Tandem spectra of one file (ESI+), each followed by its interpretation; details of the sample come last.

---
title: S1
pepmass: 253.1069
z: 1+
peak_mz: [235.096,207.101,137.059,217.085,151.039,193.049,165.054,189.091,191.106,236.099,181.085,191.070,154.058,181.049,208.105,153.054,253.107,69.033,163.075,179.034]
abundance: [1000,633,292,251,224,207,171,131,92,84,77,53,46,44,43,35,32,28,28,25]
ann: ["C13H15O4+ (loss of H2O)","C12H15O3+ (loss of CH2O2)","C8H9O2+ (loss of C5H8O3)","C13H13O3+ (loss of 2 H2O)","C8H7O3+ (loss of C5H10O2)","C10H9O4+ (loss of C3H8O)","C9H9O3+ (loss of C4H8O2)","C12H13O2+ (loss of CH2O2 + H2O)","C12H15O2+ (loss of CH2O3)",null,"C10H13O3+ (loss of C3H4O2)","C11H11O3+ (loss of C2H6O2)",null,"C9H9O4+ (loss of C4H8O)",null,null,"precursor",null,null,null]
Call: C13H17O5+; most likely C13H16O5 as [M+H]+. No structure assigned. Eluted at 3.7 min.

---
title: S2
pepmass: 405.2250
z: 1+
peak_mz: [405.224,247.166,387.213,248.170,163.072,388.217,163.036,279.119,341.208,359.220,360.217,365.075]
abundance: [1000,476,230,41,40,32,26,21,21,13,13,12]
ann: ["precursor","C14H24NaO2+ (loss of C7H10O4)","C21H32NaO5+ (loss of H2O)",null,"C8H12NaO2+",null,"C7H8NaO3+","C13H20NaO5+ (loss of C8H14O)","C20H30NaO3+ (loss of CH2O2 + H2O)",null,null,null]
Call: C21H34NaO6+; most likely C21H34O6 as [M+Na]+. No structure assigned. Class: Prenol lipids. Eluted at 3.6 min.

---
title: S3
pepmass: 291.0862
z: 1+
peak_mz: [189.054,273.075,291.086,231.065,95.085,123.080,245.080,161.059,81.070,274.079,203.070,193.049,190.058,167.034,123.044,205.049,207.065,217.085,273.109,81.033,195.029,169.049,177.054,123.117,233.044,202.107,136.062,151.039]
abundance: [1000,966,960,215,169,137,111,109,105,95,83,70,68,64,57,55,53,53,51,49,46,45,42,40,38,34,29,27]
ann: ["C11H9O3+ (loss of C4H6O3)","C15H13O5+ (loss of H2O)","precursor","C13H11O4+ (loss of C2H4O2)","C7H11+ (loss of C8H4O6)","C8H11O+ (loss of C7H4O5)","C14H13O4+ (loss of CH2O2)","C10H9O2+ (loss of C5H6O4)","C6H9+",null,"C12H11O3+ (loss of C3H4O3)","C10H9O4+ (loss of C5H6O2)",null,"C8H7O4+ (loss of C7H8O2)","C7H7O2+ (loss of C8H8O4)","C11H9O4+ (loss of C4H6O2)","C11H11O4+ (loss of C4H4O2)","C13H13O3+ (loss of C2H2O3)",null,"C5H5O+","C9H7O5+ (loss of C6H8O)","C8H9O4+ (loss of C7H6O2)","C10H9O3+ (loss of C5H6O3)",null,null,null,null,null]
Call: C15H15O6+; most likely C15H14O6 as [M+H]+. No structure assigned. Eluted at 3.6 min.

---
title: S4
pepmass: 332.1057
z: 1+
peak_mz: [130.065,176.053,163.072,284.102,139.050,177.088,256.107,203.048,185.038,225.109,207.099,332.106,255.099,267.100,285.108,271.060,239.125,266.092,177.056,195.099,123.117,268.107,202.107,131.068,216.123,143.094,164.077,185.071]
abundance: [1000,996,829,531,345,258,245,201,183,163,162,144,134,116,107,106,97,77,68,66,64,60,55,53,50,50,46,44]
ann: ["C9H8N+","C10H10NS+ (loss of C6H8N2O3)",null,"C15H14N3O3+ (loss of CH4S)","C6H7N2O2+ (loss of C10H11NOS)",null,"C14H14N3O2+ (loss of C2H4OS)",null,null,null,null,"precursor","C14H13N3O2+•","C15H13N3O2+•",null,null,null,"C15H12N3O2+ (loss of CH6OS)",null,null,null,"C15H14N3O2+ (loss of CH4OS)",null,null,null,null,null,"C11H9N2O+ (loss of C5H9NO2S)"]
Call: C16H18N3O3S+; most likely C16H17N3O3S as [M+H]+. No structure assigned. Eluted at 3.6 min.
Ranked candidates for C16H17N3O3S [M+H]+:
- CSC1(CO)C(=O)NC(=Cc2c[nH]c3ccccc23)C(=O)N1C, p=18%
- something else, p=82%

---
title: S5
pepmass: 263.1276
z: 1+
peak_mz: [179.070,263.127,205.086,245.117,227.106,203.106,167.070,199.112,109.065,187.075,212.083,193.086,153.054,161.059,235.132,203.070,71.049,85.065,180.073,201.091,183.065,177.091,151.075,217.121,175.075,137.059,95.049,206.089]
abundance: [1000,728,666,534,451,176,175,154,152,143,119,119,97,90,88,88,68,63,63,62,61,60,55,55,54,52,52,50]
ann: ["C10H11O3+ (loss of C5H8O)","precursor","C12H13O3+ (loss of C3H6O)","C15H17O3+ (loss of H2O)","C15H15O2+ (loss of 2 H2O)","C13H15O2+ (loss of C2H4O2)","C9H11O3+ (loss of C6H8O)","C14H15O+ (loss of CH2O2 + H2O)","C7H9O+ (loss of C8H10O3)","C12H11O2+ (loss of C3H8O2)","C14H12O2+•","C11H13O3+ (loss of C4H6O)","C8H9O3+ (loss of C7H10O)","C10H9O2+ (loss of C5H10O2)","C14H19O3+ (loss of CO)","C12H11O3+ (loss of C3H8O)","C4H7O+ (loss of C11H12O3)","C5H9O+ (loss of C10H10O3)",null,"C13H13O2+ (loss of C2H6O2)","C9H11O4+ (loss of C6H8)","C11H13O2+ (loss of C4H6O2)","C9H11O2+ (loss of C6H8O2)","C14H17O2+ (loss of CH2O2)","C11H11O2+ (loss of C4H8O2)","C8H9O2+ (loss of C7H10O2)","C6H7O+ (loss of C9H12O3)",null]
Call: Ion formula C15H19O4+; adduct and structure open. Eluted at 3.5 min.

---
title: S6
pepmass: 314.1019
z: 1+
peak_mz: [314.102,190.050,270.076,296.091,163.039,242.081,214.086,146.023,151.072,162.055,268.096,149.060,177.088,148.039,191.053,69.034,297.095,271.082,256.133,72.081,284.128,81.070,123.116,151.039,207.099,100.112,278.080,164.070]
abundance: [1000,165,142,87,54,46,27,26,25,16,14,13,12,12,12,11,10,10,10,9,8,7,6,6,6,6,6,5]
ann: ["precursor","C10H8NO3+ (loss of C7H8O2)","C15H12NO4+ (loss of C2H4O)","C17H14NO4+ (loss of H2O)","C9H7O3+ (loss of C8H9NO2)","C14H12NO3+ (loss of C3H4O2)","C13H12NO2+ (loss of C4H4O3)",null,null,"C9H8NO2+ (loss of C8H8O3)","C16H14NO3+ (loss of CH2O2)","C9H9O2+ (loss of C8H7NO3)",null,"C8H6NO2+ (loss of C9H10O3)",null,"C4H5O+",null,null,null,null,null,"C6H9+",null,null,null,null,null,null]
Call: C17H16NO5+; most likely C17H15NO5 as [M+H]+. No structure assigned. Eluted at 3.5 min.

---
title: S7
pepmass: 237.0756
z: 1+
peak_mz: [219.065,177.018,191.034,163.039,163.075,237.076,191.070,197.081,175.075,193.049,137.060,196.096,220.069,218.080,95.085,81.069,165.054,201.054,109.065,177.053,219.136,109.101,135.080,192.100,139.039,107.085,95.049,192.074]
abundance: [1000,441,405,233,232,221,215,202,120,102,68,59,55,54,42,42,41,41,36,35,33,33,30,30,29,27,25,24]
ann: ["C12H11O4+ (loss of H2O)","C9H5O4+ (loss of C3H8O)","C10H7O4+ (loss of C2H6O)","C9H7O3+ (loss of C3H6O2)","C10H11O2+ (loss of C2H2O3)","precursor","C11H11O3+ (loss of CH2O2)",null,"C11H11O2+ (loss of CH2O3)","C10H9O4+ (loss of C2H4O)","C8H9O2+ (loss of C4H4O3)",null,null,null,null,"C6H9+ (loss of C6H4O5)","C9H9O3+ (loss of C3H4O2)","C12H9O3+ (loss of 2 H2O)",null,null,null,null,null,null,null,null,null,null]
Call: Ion formula C12H13O5+; adduct and structure open. Class: Isocoumarins and derivatives. Eluted at 3.6 min.

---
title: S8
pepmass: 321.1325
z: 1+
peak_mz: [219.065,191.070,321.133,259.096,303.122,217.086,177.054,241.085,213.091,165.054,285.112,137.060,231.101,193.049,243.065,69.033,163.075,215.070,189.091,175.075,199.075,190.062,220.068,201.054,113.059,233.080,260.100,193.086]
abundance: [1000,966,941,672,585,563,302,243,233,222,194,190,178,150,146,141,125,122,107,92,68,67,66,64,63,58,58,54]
ann: ["C12H11O4+ (loss of C5H10O2)","C11H11O3+ (loss of C6H10O3)","precursor","C15H15O4+ (loss of C2H6O2)","C17H19O5+ (loss of H2O)","C13H13O3+ (loss of C4H8O3)","C10H9O3+ (loss of C7H12O3)","C15H13O3+ (loss of C2H8O3)","C14H13O2+ (loss of C3H8O4)","C9H9O3+ (loss of C8H12O3)","C17H17O4+ (loss of 2 H2O)","C8H9O2+ (loss of C9H12O4)","C14H15O3+ (loss of C3H6O3)","C10H9O4+ (loss of C7H12O2)","C14H11O4+ (loss of C3H10O2)","C4H5O+","C10H11O2+ (loss of C7H10O4)","C13H11O3+ (loss of C4H10O3)","C12H13O2+ (loss of C5H8O4)","C11H11O2+ (loss of C6H10O4)","C13H11O2+ (loss of C4H10O4)",null,null,"C12H9O3+ (loss of C5H12O3)","C6H9O2+","C13H13O4+ (loss of C4H8O2)",null,"C11H13O3+ (loss of C6H8O3)"]
Call: Ion formula C17H21O6+; adduct and structure open. Eluted at 3.7 min.

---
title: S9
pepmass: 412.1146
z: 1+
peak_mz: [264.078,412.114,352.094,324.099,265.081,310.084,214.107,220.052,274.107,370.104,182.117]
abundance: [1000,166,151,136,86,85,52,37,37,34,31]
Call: Not annotated. Eluted at 3.5 min.

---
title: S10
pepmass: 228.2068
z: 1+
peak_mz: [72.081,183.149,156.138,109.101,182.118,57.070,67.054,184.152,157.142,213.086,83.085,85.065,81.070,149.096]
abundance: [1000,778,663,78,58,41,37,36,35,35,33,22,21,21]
ann: ["C4H10N+ (loss of C8H16N2O)","C10H19N2O+ (loss of C2H7N)","C9H18NO+ (loss of C3H8N2)","C8H13+ (loss of C4H13N3O)",null,"C4H9+ (loss of C8H17N3O)",null,null,null,null,null,null,null,null]
Call: Ion formula C12H26N3O+; adduct and structure open. Eluted at 3.5 min.

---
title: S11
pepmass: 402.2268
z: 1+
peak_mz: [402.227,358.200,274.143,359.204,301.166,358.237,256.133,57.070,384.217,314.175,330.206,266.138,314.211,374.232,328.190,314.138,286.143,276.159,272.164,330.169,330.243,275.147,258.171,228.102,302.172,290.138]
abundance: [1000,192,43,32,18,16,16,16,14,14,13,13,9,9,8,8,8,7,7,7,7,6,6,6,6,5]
ann: ["precursor","C21H28NO4+ (loss of C2H4O)","C16H20NO3+ (loss of C7H12O2)",null,null,"C22H32NO3+ (loss of CO2)","C16H18NO2+ (loss of C7H14O3)","C4H9+","C23H30NO4+ (loss of H2O)","C19H24NO3+ (loss of C4H8O2)","C20H28NO3+ (loss of C3H4O2)","C14H20NO4+ (loss of C9H12O)","C20H28NO2+ (loss of C3H4O3)","C22H32NO4+ (loss of CO)","C20H26NO3+ (loss of C3H6O2)","C18H20NO4+ (loss of C5H12O)","C17H20NO3+ (loss of C6H12O2)",null,null,null,null,null,null,null,null,null]
Call: Ion formula C23H32NO5+; adduct and structure open. Eluted at 3.8 min.

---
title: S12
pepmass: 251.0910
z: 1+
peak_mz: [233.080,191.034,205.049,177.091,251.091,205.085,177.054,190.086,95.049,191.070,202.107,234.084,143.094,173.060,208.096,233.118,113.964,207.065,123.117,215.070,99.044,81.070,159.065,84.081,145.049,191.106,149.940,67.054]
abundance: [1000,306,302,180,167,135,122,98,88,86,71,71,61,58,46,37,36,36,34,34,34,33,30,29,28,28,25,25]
ann: ["C13H13O4+ (loss of H2O)","C10H7O4+ (loss of C3H8O)","C11H9O4+ (loss of C2H6O)","C11H13O2+ (loss of C2H2O3)","precursor","C12H13O3+ (loss of CH2O2)","C10H9O3+ (loss of C3H6O2)",null,"C6H7O+ (loss of C7H8O4)","C11H11O3+ (loss of C2H4O2)",null,null,null,"C11H9O2+ (loss of C2H6O3)",null,null,null,null,null,null,null,null,null,null,null,null,null,null]
Call: C13H15O5+; most likely C13H14O5 as [M+H]+. No structure assigned. Class: Isocoumarins and derivatives. Eluted at 3.5 min.
Ranked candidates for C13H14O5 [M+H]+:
- Citrinin, CC1=C2C(=COC(C)C2C)C(=O)C(C(=O)O)=C1O, p=29%
- COc1cc(O)c2c(=O)oc(CC(C)O)cc2c1, p=22%
- something else, p=49%

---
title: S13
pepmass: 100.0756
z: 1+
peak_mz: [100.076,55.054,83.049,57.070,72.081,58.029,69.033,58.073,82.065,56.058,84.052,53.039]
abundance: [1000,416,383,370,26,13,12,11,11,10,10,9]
ann: ["precursor","C4H7+ (loss of CH3NO)","C5H7O+ (loss of NH3)","C4H9+ (loss of HNCO)","C4H10N+ (loss of CO)",null,null,null,null,null,null,null]
Call: Ion formula C5H10NO+; adduct and structure open. Eluted at 3.6 min.

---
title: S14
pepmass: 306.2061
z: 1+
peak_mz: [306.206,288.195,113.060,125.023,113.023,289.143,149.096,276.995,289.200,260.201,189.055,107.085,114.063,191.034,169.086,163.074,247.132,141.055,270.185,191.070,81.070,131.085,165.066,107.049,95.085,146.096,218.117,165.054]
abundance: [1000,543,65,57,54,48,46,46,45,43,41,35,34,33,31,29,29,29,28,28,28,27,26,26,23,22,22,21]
ann: ["precursor","C18H26NO2+ (loss of H2O)","C6H9O2+ (loss of C12H19NO)","C6H5O3+ (loss of C12H23N)","C5H5O3+ (loss of C13H23N)",null,"C10H13O+ (loss of C8H15NO2)",null,null,"C17H26NO+ (loss of CH2O2)",null,"C8H11+ (loss of C10H17NO3)",null,null,"C9H13O3+ (loss of C9H15N)",null,"C15H19O3+ (loss of C3H9N)","C7H9O3+ (loss of C11H19N)","C18H24NO+ (loss of 2 H2O)","C11H11O3+ (loss of C7H17N)","C6H9+","C10H11+ (loss of C8H17NO3)",null,"C7H7O+ (loss of C11H21NO2)","C7H11+","C10H12N+ (loss of C8H16O3)","C13H16NO2+ (loss of C5H12O)",null]
Call: Ion formula C18H28NO3+; adduct and structure open. Eluted at 3.8 min.

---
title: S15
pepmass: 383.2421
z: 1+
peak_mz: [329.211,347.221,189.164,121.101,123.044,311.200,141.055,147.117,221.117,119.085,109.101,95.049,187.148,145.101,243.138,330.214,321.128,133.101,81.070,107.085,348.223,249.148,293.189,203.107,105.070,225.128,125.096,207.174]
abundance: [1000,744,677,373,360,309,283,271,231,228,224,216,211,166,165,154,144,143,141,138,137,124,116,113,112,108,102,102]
ann: ["C21H29O3+ (loss of 3 H2O)","C21H31O4+ (loss of 2 H2O)","C14H21+ (loss of C7H14O6)","C9H13+","C7H7O2+","C21H27O2+ (loss of H8O4)","C7H9O3+","C11H15+","C13H17O3+ (loss of C8H18O3)","C9H11+","C8H13+","C6H7O+","C14H19+ (loss of C7H16O6)","C11H13+",null,null,null,"C10H13+","C6H9+","C8H11+",null,"C15H21O3+ (loss of C6H14O3)","C21H25O+ (loss of H10O5)","C13H15O2+ (loss of C8H20O4)","C8H9+",null,"C8H13O+","C14H23O+ (loss of C7H12O5)"]
Call: C21H35O6+; most likely C21H34O6 as [M+H]+. No structure assigned. Class: Prenol lipids. Eluted at 3.6 min.

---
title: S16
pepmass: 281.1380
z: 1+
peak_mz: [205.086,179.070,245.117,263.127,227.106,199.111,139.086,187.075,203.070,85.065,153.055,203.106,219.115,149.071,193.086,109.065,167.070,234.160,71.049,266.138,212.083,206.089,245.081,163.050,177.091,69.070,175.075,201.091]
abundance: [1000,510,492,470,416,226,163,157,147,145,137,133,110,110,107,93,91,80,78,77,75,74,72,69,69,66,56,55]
ann: ["C12H13O3+ (loss of C3H8O2)","C10H11O3+ (loss of C5H10O2)","C15H17O3+ (loss of 2 H2O)","C15H19O4+ (loss of H2O)","C15H15O2+ (loss of 3 H2O)","C14H15O+ (loss of CH6O4)",null,"C12H11O2+ (loss of C3H10O3)","C12H11O3+ (loss of C3H10O2)","C5H9O+ (loss of C10H12O4)","C8H9O3+ (loss of C7H12O2)","C13H15O2+ (loss of C2H6O3)",null,null,"C11H13O3+ (loss of C4H8O2)","C7H9O+ (loss of C8H12O4)","C9H11O3+ (loss of C6H10O2)",null,"C4H7O+",null,null,null,null,null,"C11H13O2+ (loss of C4H8O3)","C5H9+","C11H11O2+ (loss of C4H10O3)","C13H13O2+ (loss of C2H8O3)"]
Call: C15H21O5+; most likely C15H20O5 as [M+H]+. No structure assigned. Eluted at 3.5 min.

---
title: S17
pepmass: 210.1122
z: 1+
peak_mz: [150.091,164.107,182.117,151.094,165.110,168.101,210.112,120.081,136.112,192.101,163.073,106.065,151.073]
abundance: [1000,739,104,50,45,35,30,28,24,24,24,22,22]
ann: ["C9H12NO+ (loss of C2H4O2)","C10H14NO+ (loss of CH2O2)","C10H16NO2+ (loss of CO)",null,null,null,"precursor",null,null,null,null,null,null]
Call: Ion formula C11H16NO3+; adduct and structure open. Eluted at 3.8 min.

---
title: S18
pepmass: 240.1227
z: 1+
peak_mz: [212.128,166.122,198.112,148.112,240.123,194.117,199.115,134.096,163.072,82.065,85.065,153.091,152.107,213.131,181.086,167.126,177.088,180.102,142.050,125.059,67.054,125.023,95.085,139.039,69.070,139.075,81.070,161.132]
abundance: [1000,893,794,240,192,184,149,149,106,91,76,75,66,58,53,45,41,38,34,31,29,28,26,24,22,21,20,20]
ann: ["C11H18NO3+ (loss of CO)","C10H16NO+ (loss of C2H2O3)","C10H16NO3+ (loss of C2H2O)","C10H14N+ (loss of C2H4O4)","precursor","C11H16NO2+ (loss of CH2O2)",null,"C9H12N+ (loss of C3H6O4)",null,"C5H8N+ (loss of C7H10O4)","C5H9O+ (loss of C7H9NO3)","C9H13O2+ (loss of C3H5NO2)","C9H14NO+ (loss of C3H4O3)",null,"C10H13O3+ (loss of C2H5NO)",null,null,null,null,null,null,null,null,null,null,null,null,null]
Call: Ion formula C12H18NO4+; adduct and structure open. Eluted at 3.5 min.

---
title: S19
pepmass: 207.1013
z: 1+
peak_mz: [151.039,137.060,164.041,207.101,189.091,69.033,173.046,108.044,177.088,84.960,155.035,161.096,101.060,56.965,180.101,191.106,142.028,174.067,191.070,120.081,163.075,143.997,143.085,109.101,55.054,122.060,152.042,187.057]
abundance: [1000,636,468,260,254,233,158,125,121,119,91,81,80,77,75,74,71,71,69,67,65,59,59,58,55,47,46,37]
ann: ["C8H7O3+ (loss of C4H8)","C8H9O2+ (loss of C4H6O)",null,"precursor","C12H13O2+ (loss of H2O)","C4H5O+ (loss of C8H10O2)",null,null,null,null,null,"C11H13O+ (loss of CH2O2)","C5H9O2+ (loss of C7H6O)",null,null,null,null,null,"C11H11O3+ (loss of CH4)",null,"C10H11O2+ (loss of C2H4O)",null,"C11H11+ (loss of CH2O2 + H2O)","C8H13+ (loss of C4H2O3)","C4H7+ (loss of C8H8O3)",null,null,null]
Call: C12H15O3+; most likely C12H14O3 as [M+H]+. No structure assigned. Eluted at 3.7 min.

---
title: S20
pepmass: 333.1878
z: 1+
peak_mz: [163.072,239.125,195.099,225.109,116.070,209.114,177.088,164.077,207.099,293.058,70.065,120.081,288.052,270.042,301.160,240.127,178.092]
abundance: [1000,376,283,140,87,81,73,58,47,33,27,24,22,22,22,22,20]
ann: ["C6H7N6+ (loss of C6H18O5)","C9H15N6O2+ (loss of C3H10O3)",null,null,"C5H10NO2+",null,"C7H9N6+ (loss of C5H16O5)",null,null,null,null,null,null,null,null,null,null]
Call: C12H25N6O5+; most likely C12H24N6O5 as [M+H]+. No structure assigned. Eluted at 3.8 min.
Ranked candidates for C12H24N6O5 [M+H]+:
- COCN(COC)c1nc(NCO)nc(N(COC)COC)n1, p=47%
- COCNc1nc(N(CO)COC)nc(N(COC)COC)n1, p=30%
- something else, p=23%

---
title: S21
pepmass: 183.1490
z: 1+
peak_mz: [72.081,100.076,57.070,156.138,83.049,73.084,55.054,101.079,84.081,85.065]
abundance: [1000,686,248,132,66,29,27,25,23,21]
ann: ["C4H10N+ (loss of C6H9NO)","C5H10NO+ (loss of C5H9N)","C4H9+ (loss of C6H10N2O)","C9H18NO+ (loss of HCN)","C5H7O+ (loss of C5H12N2)",null,null,null,null,null]
Call: Ion formula C10H19N2O+; adduct and structure open. Eluted at 3.5 min.

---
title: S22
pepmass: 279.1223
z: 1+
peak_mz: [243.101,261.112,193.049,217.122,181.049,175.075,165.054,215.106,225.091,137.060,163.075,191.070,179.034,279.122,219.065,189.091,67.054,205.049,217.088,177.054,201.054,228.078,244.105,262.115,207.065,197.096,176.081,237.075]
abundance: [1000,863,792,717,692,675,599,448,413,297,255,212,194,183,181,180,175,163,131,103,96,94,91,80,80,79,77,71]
ann: ["C15H15O3+ (loss of 2 H2O)","C15H17O4+ (loss of H2O)","C10H9O4+ (loss of C5H10O)","C14H17O2+ (loss of CH2O3)","C9H9O4+ (loss of C6H10O)","C11H11O2+ (loss of C4H8O3)","C9H9O3+ (loss of C6H10O2)","C14H15O2+ (loss of CH2O2 + H2O)","C15H13O2+ (loss of 3 H2O)","C8H9O2+ (loss of C7H10O3)","C10H11O2+ (loss of C5H8O3)","C11H11O3+ (loss of C4H8O2)","C9H7O4+ (loss of C6H12O)","precursor","C12H11O4+ (loss of C3H8O)","C12H13O2+ (loss of C3H6O3)","C5H7+","C11H9O4+ (loss of C4H10O)",null,"C10H9O3+ (loss of C5H10O2)","C12H9O3+ (loss of C3H10O2)",null,null,null,"C11H11O4+ (loss of C4H8O)","C14H13O+ (loss of CH6O4)",null,"C12H13O5+ (loss of C3H6)"]
Call: C15H19O5+; most likely C15H18O5 as [M+H]+. No structure assigned. Eluted at 3.6 min.

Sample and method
Source: Alternaria
Instrument: Q Exactive
Sample: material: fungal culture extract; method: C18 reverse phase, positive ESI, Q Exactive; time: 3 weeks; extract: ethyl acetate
Data set: Chemical and Genetic Fungal Diversity
MassIVE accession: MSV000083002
